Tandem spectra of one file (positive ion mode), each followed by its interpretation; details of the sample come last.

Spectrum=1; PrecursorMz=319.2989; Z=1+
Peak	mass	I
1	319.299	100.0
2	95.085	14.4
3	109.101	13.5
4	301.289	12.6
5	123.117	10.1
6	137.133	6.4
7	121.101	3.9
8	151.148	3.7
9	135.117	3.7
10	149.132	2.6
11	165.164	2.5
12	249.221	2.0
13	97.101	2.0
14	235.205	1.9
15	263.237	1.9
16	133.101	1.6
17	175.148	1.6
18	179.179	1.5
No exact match. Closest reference: FA 18:2 ([M+H-H2O]+ 263.2369), shifted by +56.0626 (+C4H8). That gives C22H39O+. Likely change: C4H8 more (longer chain). The formula is firmer than the structure. tR 12.0 min.
Annotated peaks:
- 95.085: C7H11+
- 97.101: C7H13+
- 109.101: C8H13+
- 121.101: C9H13+
- 123.117: C9H15+
- 133.101: C10H13+
- 135.117: C10H15+
- 137.133: C10H17+
- 149.132: C11H17+
- 151.148: C11H19+
- 165.164: C12H21+
- 175.148: C13H19+
- 179.179: C13H23+
- 235.205: C16H27O+
- 263.237: C18H31O+
- 301.289: C22H37+
- 319.299: precursor

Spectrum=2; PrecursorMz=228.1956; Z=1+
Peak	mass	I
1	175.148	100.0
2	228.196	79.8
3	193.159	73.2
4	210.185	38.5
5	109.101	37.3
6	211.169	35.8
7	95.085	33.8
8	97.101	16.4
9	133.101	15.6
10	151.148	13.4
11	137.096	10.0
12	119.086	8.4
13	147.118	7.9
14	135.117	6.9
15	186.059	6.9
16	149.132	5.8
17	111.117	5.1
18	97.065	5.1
Ion formula C13H26NO2+; adduct and structure open. tR 3.3 min.
Annotated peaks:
- 95.085: C7H11+
- 97.065: C6H9O+
- 97.101: C7H13+
- 109.101: C8H13+
- 111.117: C8H15+
- 119.086: C9H11+
- 133.101: C10H13+
- 135.117: C10H15+
- 147.118: C11H15+
- 149.132: C11H17+
- 151.148: C11H19+
- 175.148: C13H19+
- 193.159: C13H21O+
- 210.185: C13H24NO+
- 211.169: C13H23O2+
- 228.196: precursor

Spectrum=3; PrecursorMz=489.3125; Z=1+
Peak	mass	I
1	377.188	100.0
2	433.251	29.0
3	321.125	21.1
C29H46O4P+; most likely C29H45O4P as [M+H]+. No structure assigned. tR 12.7 min.
Annotated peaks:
- 321.125: C17H22O4P+
- 377.188: C21H30O4P+
- 433.251: C25H38O4P+
Possible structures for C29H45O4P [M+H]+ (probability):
- 0.37 bis(2,4-ditert-butylphenyl) methyl phosphate, COP(=O)(Oc1ccc(C(C)(C)C)cc1C(C)(C)C)Oc1ccc(C(C)(C)C)cc1C(C)(C)C
- 0.63 not listed

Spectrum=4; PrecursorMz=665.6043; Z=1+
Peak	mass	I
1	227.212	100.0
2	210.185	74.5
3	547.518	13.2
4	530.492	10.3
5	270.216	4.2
Unknown. tR 12.8 min.

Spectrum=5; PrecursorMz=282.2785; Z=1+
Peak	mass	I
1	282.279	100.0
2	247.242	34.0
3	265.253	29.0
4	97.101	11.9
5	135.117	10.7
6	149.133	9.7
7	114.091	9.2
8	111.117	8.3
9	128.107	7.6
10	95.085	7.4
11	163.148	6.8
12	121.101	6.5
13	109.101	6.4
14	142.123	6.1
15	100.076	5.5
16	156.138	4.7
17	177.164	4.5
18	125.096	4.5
FA 18:1 amide, C18H35NO, [M+H]+ (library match). tR 9.5 min.
Annotated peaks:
- 95.085: C7H11+
- 97.101: C7H13+
- 100.076: C5H10NO+
- 109.101: C8H13+
- 111.117: C8H15+
- 114.091: C6H12NO+
- 121.101: C9H13+
- 125.096: C8H13O+
- 128.107: C7H14NO+
- 135.117: C10H15+
- 142.123: C8H16NO+
- 149.133: C11H17+
- 156.138: C9H18NO+
- 247.242: C18H31+
- 265.253: C18H33O+
- 282.279: precursor

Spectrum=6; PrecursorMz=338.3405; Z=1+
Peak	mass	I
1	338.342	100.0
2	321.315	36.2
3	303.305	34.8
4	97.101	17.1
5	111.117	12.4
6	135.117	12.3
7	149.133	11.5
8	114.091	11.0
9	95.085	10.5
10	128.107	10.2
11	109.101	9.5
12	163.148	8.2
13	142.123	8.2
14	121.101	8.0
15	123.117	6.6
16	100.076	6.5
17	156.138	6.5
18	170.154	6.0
Lipid FA 22:1 amide (C22H43NO, [M+H]+), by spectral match. tR 13.9 min.
Annotated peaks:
- 97.101: C7H13+
- 109.101: C8H13+
- 111.117: C8H15+
- 114.091: C6H12NO+
- 121.101: C9H13+
- 123.117: C9H15+
- 128.107: C7H14NO+
- 135.117: C10H15+
- 142.123: C8H16NO+
- 149.133: C11H17+
- 156.138: C9H18NO+
- 163.148: C12H19+
- 170.154: C10H20NO+
- 303.305: C22H39+
- 321.315: C22H41O+
- 338.342: precursor

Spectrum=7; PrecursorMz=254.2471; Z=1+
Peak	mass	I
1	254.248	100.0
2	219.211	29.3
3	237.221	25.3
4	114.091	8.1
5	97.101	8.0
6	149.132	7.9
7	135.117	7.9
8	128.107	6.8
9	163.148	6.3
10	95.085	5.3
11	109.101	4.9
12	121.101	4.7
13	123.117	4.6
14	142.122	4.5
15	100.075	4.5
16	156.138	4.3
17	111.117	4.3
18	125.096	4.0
C16H32NO+; most likely C16H31NO as [M+H]+. No structure assigned. tR 13.9 min.
Annotated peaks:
- 95.085: C7H11+
- 97.101: C7H13+
- 100.075: C5H10NO+
- 109.101: C8H13+
- 111.117: C8H15+
- 114.091: C6H12NO+
- 121.101: C9H13+
- 123.117: C9H15+
- 125.096: C8H13O+
- 128.107: C7H14NO+
- 135.117: C10H15+
- 142.122: C8H16NO+
- 156.138: C9H18NO+
- 219.211: C16H27+
- 237.221: C16H29O+
- 254.248: precursor

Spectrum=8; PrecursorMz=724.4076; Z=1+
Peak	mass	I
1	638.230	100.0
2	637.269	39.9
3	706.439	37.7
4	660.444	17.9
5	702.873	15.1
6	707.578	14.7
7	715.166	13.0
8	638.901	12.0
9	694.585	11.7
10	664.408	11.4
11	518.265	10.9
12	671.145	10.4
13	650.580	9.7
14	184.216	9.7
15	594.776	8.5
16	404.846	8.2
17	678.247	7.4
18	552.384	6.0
Unknown. tR 7.9 min.

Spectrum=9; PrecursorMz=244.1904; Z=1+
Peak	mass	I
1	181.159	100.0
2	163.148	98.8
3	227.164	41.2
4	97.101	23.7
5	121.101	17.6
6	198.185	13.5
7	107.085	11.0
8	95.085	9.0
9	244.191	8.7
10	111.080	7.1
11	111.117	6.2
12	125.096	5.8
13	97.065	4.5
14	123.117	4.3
Ion formula C13H26NO3+; adduct and structure open. tR 10.3 min.
Annotated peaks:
- 95.085: C7H11+
- 97.065: C6H9O+
- 97.101: C7H13+
- 107.085: C8H11+
- 111.080: C7H11O+
- 111.117: C8H15+
- 121.101: C9H13+
- 123.117: C9H15+
- 125.096: C8H13O+
- 163.148: C12H19+
- 181.159: C12H21O+
- 198.185: C12H24NO+
- 227.164: C13H23O3+
- 244.191: precursor

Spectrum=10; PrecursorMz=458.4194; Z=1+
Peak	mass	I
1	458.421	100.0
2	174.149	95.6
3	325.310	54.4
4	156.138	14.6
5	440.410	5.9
C27H56NO4+; most likely C27H55NO4 as [M+H]+. No structure assigned. Likely class: Fatty Acyls. tR 14.6 min.
Annotated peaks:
- 156.138: C9H18NO+
- 174.149: C9H20NO2+
- 325.310: C21H41O2+
- 440.410: C27H54NO3+
- 458.421: precursor
Possible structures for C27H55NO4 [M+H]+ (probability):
- 0.10 CCCCCCCCCCCCCCCCCC(=O)OC(C)CN(CC(C)O)CC(C)O (in silico)
- 0.90 not listed

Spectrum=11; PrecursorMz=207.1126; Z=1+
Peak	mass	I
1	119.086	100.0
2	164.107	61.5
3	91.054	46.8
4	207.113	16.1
Pheneturide, CCC(C(=O)NC(N)=O)c1ccccc1; C11H14N2O2, [M+H]+. No standard was run. tR 3.2 min.
Annotated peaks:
- 91.054: C7H7+ benzyl/tropylium
- 119.086: C9H11+
- 164.107: C10H14NO+
- 207.113: precursor
Possible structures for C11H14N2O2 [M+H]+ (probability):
- 0.91 Pheneturide, CCC(C(=O)NC(N)=O)c1ccccc1
- 0.03 N-carbamoyl-2-methyl-3-phenylpropanamide, CC(Cc1ccccc1)C(=O)NC(N)=O
- 0.06 not listed

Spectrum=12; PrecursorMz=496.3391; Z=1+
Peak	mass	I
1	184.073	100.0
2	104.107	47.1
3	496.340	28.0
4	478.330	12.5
LPC 16:0, C24H50NO7P, [M+H]+; lysophosphatidylcholine by its class-specific fragments. tR 7.4 min.
Annotated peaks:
- 104.107: C5H14NO+
- 184.073: C5H15NO4P+
- 478.330: C24H49NO6P+
- 496.340: precursor

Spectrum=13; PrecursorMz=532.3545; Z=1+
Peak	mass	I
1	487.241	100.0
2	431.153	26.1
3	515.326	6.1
No confident match or formula. tR 6.3 min.

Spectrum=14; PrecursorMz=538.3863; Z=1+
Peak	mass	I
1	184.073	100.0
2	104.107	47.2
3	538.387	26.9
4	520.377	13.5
LPC 19:0, C27H56NO7P, [M+H]+; lysophosphatidylcholine by its class-specific fragments. tR 10.1 min.
Annotated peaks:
- 104.107: C5H14NO+
- 184.073: C5H15NO4P+
- 520.377: C27H55NO6P+
- 538.387: precursor

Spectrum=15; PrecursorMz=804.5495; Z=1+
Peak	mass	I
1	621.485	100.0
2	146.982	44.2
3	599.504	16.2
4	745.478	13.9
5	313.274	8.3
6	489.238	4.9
C44H80NNaO8P+; most likely C44H80NO8P as [M+Na]+. No structure assigned. Likely class: Glycerophospholipids. tR 18.6 min.
Annotated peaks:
- 146.982: C2H5NaO4P+
- 313.274: C19H37O3+
- 489.238: C25H39NaO6P+
- 599.504: C39H67O4+
- 745.478: C41H71NaO8P+

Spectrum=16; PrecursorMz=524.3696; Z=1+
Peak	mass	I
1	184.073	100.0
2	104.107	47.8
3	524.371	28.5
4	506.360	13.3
Lipid: LPC 18:0 (C26H54NO7P, [M+H]+). tR 9.0 min.
Annotated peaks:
- 104.107: C5H14NO+
- 184.073: C5H15NO4P+
- 506.360: C26H53NO6P+
- 524.371: precursor

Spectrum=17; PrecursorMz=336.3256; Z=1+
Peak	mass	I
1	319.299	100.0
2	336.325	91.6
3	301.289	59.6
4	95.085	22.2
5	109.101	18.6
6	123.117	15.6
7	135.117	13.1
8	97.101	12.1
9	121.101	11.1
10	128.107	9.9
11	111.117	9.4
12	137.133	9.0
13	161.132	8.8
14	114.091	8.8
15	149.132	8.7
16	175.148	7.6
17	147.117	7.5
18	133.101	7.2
Ion formula C22H42NO+; adduct and structure open. tR 7.7 min.
Annotated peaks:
- 95.085: C7H11+
- 97.101: C7H13+
- 109.101: C8H13+
- 111.117: C8H15+
- 114.091: C6H12NO+
- 121.101: C9H13+
- 123.117: C9H15+
- 128.107: C7H14NO+
- 133.101: C10H13+
- 135.117: C10H15+
- 137.133: C10H17+
- 147.117: C11H15+
- 149.132: C11H17+
- 161.132: C12H17+
- 175.148: C13H19+
- 301.289: C22H37+
- 319.299: C22H39O+
- 336.325: precursor

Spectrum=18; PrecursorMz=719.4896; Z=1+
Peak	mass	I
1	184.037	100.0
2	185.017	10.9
Unknown. tR 19.6 min.

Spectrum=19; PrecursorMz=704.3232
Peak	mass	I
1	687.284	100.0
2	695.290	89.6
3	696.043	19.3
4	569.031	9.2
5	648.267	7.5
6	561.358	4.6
Unassigned. tR 10.0 min.

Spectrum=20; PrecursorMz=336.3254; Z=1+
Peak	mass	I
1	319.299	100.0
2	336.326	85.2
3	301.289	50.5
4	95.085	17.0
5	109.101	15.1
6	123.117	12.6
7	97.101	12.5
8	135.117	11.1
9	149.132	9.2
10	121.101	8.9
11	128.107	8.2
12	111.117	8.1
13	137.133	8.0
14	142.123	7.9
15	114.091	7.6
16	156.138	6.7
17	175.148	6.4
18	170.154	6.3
Ion formula C22H42NO+; adduct and structure open. tR 12.1 min.
Annotated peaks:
- 95.085: C7H11+
- 97.101: C7H13+
- 109.101: C8H13+
- 111.117: C8H15+
- 114.091: C6H12NO+
- 121.101: C9H13+
- 123.117: C9H15+
- 128.107: C7H14NO+
- 135.117: C10H15+
- 137.133: C10H17+
- 142.123: C8H16NO+
- 149.132: C11H17+
- 156.138: C9H18NO+
- 170.154: C10H20NO+
- 175.148: C13H19+
- 301.289: C22H37+
- 319.299: C22H39O+
- 336.326: precursor

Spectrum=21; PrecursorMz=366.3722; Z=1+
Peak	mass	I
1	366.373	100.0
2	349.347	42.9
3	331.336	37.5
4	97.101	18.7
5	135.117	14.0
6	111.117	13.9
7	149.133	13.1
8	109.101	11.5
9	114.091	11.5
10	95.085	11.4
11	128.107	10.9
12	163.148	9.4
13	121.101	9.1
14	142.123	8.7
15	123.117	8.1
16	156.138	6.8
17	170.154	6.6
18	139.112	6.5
C24H48NO+; most likely C24H47NO as [M+H]+. No structure assigned. tR 16.3 min.
Annotated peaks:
- 95.085: C7H11+
- 97.101: C7H13+
- 109.101: C8H13+
- 111.117: C8H15+
- 114.091: C6H12NO+
- 121.101: C9H13+
- 123.117: C9H15+
- 128.107: C7H14NO+
- 135.117: C10H15+
- 139.112: C9H15O+
- 142.123: C8H16NO+
- 149.133: C11H17+
- 156.138: C9H18NO+
- 163.148: C12H19+
- 170.154: C10H20NO+
- 331.336: C24H43+
- 349.347: C24H45O+
- 366.373: precursor

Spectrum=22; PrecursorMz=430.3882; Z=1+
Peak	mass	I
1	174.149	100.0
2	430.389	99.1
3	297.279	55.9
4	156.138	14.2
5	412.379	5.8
C25H52NO4+; most likely C25H51NO4 as [M+H]+. No structure assigned. tR 12.2 min.
Annotated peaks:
- 156.138: C9H18NO+
- 174.149: C9H20NO2+
- 297.279: C19H37O2+
- 412.379: C25H50NO3+
- 430.389: precursor
Possible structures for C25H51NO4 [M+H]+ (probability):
- 0.17 CCCCCCCCCCCCCCCC(=O)OC(C)CN(CC(C)O)CC(C)O (in silico)
- 0.83 not listed

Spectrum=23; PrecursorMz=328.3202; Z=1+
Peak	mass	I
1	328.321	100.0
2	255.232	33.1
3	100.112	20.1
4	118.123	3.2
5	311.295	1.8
C20H42NO2+; most likely C20H41NO2 as [M+H]+. No structure assigned. Likely class: Fatty Acyls. tR 10.9 min.
Annotated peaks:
- 100.112: C6H14N+
- 118.123: C6H16NO+
- 255.232: C16H31O2+
- 311.295: C20H39O2+
- 328.321: precursor
Possible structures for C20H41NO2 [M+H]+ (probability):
- 0.48 2-(diethylamino)ethyl tetradecanoate, CCCCCCCCCCCCCC(=O)OCCN(CC)CC
- 0.52 not listed

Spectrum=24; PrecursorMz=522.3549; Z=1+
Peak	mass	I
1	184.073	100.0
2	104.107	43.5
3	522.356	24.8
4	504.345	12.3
Fragments are those of a lysophosphatidylcholine. Mass fits LPC 18:1, C26H52NO7P, as [M+H]+. tR 7.7 min.
Annotated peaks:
- 104.107: C5H14NO+
- 184.073: C5H15NO4P+
- 504.345: C26H51NO6P+
- 522.356: precursor

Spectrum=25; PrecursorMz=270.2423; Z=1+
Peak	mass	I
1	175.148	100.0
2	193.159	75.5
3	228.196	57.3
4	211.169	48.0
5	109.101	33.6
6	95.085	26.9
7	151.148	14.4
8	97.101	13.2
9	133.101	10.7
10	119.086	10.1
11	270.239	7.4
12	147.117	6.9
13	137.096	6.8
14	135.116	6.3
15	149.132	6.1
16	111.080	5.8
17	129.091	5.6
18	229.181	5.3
Ion formula C16H32NO2+; adduct and structure open. tR 9.8 min.
Annotated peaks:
- 95.085: C7H11+
- 97.101: C7H13+
- 109.101: C8H13+
- 111.080: C7H11O+
- 119.086: C9H11+
- 129.091: C7H13O2+
- 133.101: C10H13+
- 135.116: C10H15+
- 137.096: C9H13O+
- 147.117: C11H15+
- 151.148: C11H19+
- 175.148: C13H19+
- 193.159: C13H21O+
- 211.169: C13H23O2+
- 228.196: C13H26NO2+

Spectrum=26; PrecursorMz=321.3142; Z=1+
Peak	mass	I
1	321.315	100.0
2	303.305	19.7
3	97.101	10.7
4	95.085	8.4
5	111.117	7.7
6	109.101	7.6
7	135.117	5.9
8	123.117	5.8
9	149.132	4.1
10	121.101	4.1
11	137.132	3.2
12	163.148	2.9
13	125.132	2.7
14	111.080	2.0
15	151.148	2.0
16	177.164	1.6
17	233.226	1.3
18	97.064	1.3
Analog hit: Lactobacillic acid | CCCCCCC1CC1CCCCCCCCCC(=O)O | [M+H-H2O]+ | delta +42.0470 | +C3H6. That gives C22H41O+. tR 14.0 min.
Annotated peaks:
- 95.085: C7H11+
- 97.064: C6H9O+
- 97.101: C7H13+
- 109.101: C8H13+
- 111.080: C7H11O+
- 111.117: C8H15+
- 121.101: C9H13+
- 123.117: C9H15+
- 125.132: C9H17+
- 135.117: C10H15+
- 137.132: C10H17+
- 149.132: C11H17+
- 151.148: C11H19+
- 163.148: C12H19+
- 177.164: C13H21+
- 233.226: C17H29+
- 303.305: C22H39+
- 321.315: precursor

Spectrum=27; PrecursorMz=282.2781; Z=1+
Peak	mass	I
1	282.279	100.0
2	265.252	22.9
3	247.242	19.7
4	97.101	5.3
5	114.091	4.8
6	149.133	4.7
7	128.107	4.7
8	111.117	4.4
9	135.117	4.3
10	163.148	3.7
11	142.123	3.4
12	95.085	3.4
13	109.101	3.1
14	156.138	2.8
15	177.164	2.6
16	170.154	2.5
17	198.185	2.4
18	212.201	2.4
C18H35NO, seen as [M+H]+: FA 18:1 amide. The chain is known only by its carbons and double bonds. tR 13.9 min.
Annotated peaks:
- 95.085: C7H11+
- 97.101: C7H13+
- 109.101: C8H13+
- 111.117: C8H15+
- 114.091: C6H12NO+
- 128.107: C7H14NO+
- 135.117: C10H15+
- 142.123: C8H16NO+
- 149.133: C11H17+
- 156.138: C9H18NO+
- 170.154: C10H20NO+
- 198.185: C12H24NO+
- 212.201: C13H26NO+
- 247.242: C18H31+
- 265.252: C18H33O+
- 282.279: precursor

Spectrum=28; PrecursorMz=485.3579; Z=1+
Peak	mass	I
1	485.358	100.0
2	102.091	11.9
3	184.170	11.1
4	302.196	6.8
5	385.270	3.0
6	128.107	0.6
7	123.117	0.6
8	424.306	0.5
C26H49N2O6+; most likely C26H48N2O6 as [M+H]+. No structure assigned. Likely class: Piperidines. tR 3.4 min.
Annotated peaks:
- 102.091: C5H12NO+
- 123.117: C9H15+
- 128.107: C7H14NO+
- 184.170: C11H22NO+
- 302.196: C15H28NO5+
- 385.270: C20H37N2O5+
- 424.306: C24H42NO5+
- 485.358: precursor
Possible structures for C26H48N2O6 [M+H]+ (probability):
- 0.49 CC1(C)CC(OC(=O)CCC(=O)OC2CC(C)(C)N(CCO)C(C)(C)C2)CC(C)(C)N1CCO
- 0.05 CCON1C(C)(C)CC(OC(=O)CCC(=O)OC2CC(C)(C)N(OCC)C(C)(C)C2)CC1(C)C
- 0.46 not listed

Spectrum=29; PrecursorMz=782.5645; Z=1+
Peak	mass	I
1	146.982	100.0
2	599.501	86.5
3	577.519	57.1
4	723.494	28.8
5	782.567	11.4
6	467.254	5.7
Lipid PC 34:1 (C42H82NO8P, [M+Na]+); chains and positions are not fixed. tR 20.4 min.
Annotated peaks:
- 146.982: C2H5NaO4P+
- 467.254: C23H41NaO6P+
- 577.519: C37H69O4+
- 599.501: C37H68NaO4+
- 723.494: C39H73NaO8P+
- 782.567: precursor

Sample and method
Instrument: LTQ Velos ETD
Sample: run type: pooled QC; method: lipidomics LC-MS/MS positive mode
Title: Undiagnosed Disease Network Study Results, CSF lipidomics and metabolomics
